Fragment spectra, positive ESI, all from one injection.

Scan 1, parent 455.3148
133.101 (6, C10H13+), 145.100 (5, C11H13+), 147.114 (6), 159.115 (7), 161.132 (6, C12H17+), 163.148 (7, C12H19+), 171.115 (7, C13H15+), 173.133 (6, C13H17+), 175.147 (12, C13H19+), 187.148 (8, C14H19+), 189.164 (9, C14H21+), 193.158 (8, C13H21O+), 201.164 (7), 203.142 (6, C14H19O+), 205.156 (6), 207.175 (7), 219.173 (5, C15H23O+), 231.136 (5, C15H19O2+), 275.161 (7), 289.179 (18, C18H25O3+), 409.308 (5, C28H41O2+ (loss of CH2O2)), 413.267 (15, C26H37O4+ (loss of C3H6)), 419.293 (8, C29H39O2+ (loss of 2 H2O)), 419.847 (7), 425.304 (10, C28H41O3+ (loss of CH2O)), 437.305 (45, C29H41O3+ (loss of H2O)), 438.308 (10), 455.315 (100, precursor)
Ion formula C29H43O4+; adduct and structure open. Estimated probability 1.00. Observed at 354 s.

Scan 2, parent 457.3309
147.115 (21), 159.117 (24, C12H15+), 161.132 (25, C12H17+), 173.131 (34, C13H17+), 175.147 (44, C13H19+), 177.163 (37, C13H21+), 185.134 (22), 187.147 (35, C14H19+), 189.165 (47), 201.163 (40, C15H21+), 205.159 (21), 207.174 (26, C14H23O+), 233.152 (28, C15H21O2+), 291.195 (53, C18H27O3+), 411.330 (22), 418.837 (30), 419.843 (46), 420.343 (29), 421.303 (21), 427.322 (35), 427.841 (56), 428.338 (23), 428.845 (57), 429.352 (21), 439.320 (72, C29H43O3+ (loss of H2O)), 455.319 (29), 455.353 (23), 457.330 (100, precursor)
Ion formula C29H45O4+; adduct and structure open. Estimated probability 0.99. Observed at 357 s.

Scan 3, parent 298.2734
93.074 (7), 97.100 (5), 100.074 (5), 107.073 (5), 119.087 (12), 121.031 (5), 131.086 (6), 135.079 (12, C9H11O+), 137.132 (6, C10H17+), 203.248 (6), 218.035 (6), 237.143 (6), 241.835 (6), 245.133 (5), 254.071 (6), 261.224 (5), 265.156 (9), 271.153 (5), 273.122 (6), 279.193 (7), 279.230 (29), 280.215 (11), 280.264 (100, C18H34NO+ (loss of H2O)), 281.176 (8), 281.267 (26), 282.273 (5), 288.158 (5), 298.271 (16, precursor)
Ion formula C18H36NO2+; adduct and structure open. Estimated probability 0.99. Observed at 369 s.

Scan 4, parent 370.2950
85.028 (23, C4H5O2+), 86.034 (2), 97.066 (2), 99.044 (2, C5H7O2+), 111.115 (2), 119.084 (4), 125.083 (2), 144.102 (5, C7H14NO2+), 157.101 (2, C12H13+), 171.112 (3), 172.081 (2), 213.161 (2), 236.141 (2), 255.167 (2), 267.227 (2), 273.191 (2), 289.191 (2), 310.217 (2), 311.220 (3, C18H31O4+ (loss of C3H9N)), 312.669 (2), 315.185 (2), 319.186 (2), 319.214 (2), 337.250 (4), 353.244 (2), 355.266 (13), 368.287 (3), 370.294 (100, precursor)
acylcarnitine; CAR 14:1; C21H39NO4; [M+H]+. Observed at 370 s.

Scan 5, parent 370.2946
85.028 (25, C4H5O2+), 107.088 (1), 135.021 (1), 135.114 (1), 144.101 (2, C7H14NO2+), 146.097 (1), 147.113 (2), 182.125 (1), 191.179 (1), 199.144 (1), 209.191 (1), 245.081 (1), 268.263 (2, C17H34NO+), 300.130 (1), 310.184 (1), 311.146 (1), 311.219 (6), 312.015 (1), 312.224 (2), 328.654 (1), 349.184 (1), 353.248 (1), 355.269 (1), 368.158 (1), 368.260 (1), 368.296 (2), 368.341 (4), 370.294 (100, precursor)
Lipid: CAR 14:1 (C21H39NO4, [M+H]+). Observed at 375 s.

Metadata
Species: Mus musculus
Instrument: Bruker impact HD (Q-TOF)
Preparation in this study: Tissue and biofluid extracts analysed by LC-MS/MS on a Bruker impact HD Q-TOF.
This injection: time: embryonic day 17.5; material: feces; treatment: saline (vehicle control)
Data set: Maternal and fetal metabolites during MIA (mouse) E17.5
